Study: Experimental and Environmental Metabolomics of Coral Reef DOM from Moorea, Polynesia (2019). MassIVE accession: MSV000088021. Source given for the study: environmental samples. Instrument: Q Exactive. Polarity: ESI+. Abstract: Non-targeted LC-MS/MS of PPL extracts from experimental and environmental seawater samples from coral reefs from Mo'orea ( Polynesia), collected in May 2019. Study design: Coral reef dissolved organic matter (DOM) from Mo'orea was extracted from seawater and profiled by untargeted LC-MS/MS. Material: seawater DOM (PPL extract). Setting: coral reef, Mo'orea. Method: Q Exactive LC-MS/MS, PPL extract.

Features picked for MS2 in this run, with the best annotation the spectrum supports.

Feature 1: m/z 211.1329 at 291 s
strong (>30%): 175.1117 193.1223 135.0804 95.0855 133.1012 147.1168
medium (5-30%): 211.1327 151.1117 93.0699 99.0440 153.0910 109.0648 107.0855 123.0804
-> C12H19O3+; most likely C12H18O3 as [M+H]+. No structure assigned.
Peaks: 93.0699: C7H9+; 95.0855: C7H11+; 99.0440: C5H7O2+; 107.0855: C8H11+; 109.0648: C7H9O+; 133.1012: C10H13+; 135.0804: C9H11O+; 147.1168: C11H15+; 151.1117: C10H15O+; 153.0910: C9H13O2+; 175.1117: C12H15O+; 193.1223: C12H17O2+; 211.1327: C12H19O3+ (precursor)

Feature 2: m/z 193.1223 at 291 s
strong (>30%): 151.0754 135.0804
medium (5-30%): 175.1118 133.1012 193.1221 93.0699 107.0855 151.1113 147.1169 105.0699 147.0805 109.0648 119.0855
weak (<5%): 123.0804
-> The ion is C12H17O2+. May be an in-source fragment of 1.
Peaks: 93.0699: C7H9+; 105.0699: C8H9+; 107.0855: C8H11+; 109.0648: C7H9O+; 119.0855: C9H11+; 133.1012: C10H13+; 135.0804: C9H11O+; 147.0805: C10H11O+; 147.1169: C11H15+; 151.0754: C9H11O2+; 151.1113: C10H15O+; 175.1118: C12H15O+; 193.1221: C12H17O2+ (precursor)

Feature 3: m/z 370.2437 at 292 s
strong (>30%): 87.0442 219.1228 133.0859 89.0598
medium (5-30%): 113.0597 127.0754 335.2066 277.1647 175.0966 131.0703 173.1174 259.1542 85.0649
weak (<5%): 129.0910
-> C16H36NO8+; most likely C16H32O8 as [M+NH4]+. No structure assigned.
Peaks: 85.0649: C5H9O+; 87.0442: C4H7O2+; 89.0598: C4H9O2+; 113.0597: C6H9O2+; 127.0754: C7H11O2+; 129.0910: C7H13O2+; 131.0703: C6H11O3+; 133.0859: C6H13O3+; 173.1174: C9H17O3+; 175.0966: C8H15O4+; 259.1542: C13H23O5+; 277.1647: C13H25O6+; 335.2066: C16H31O7+
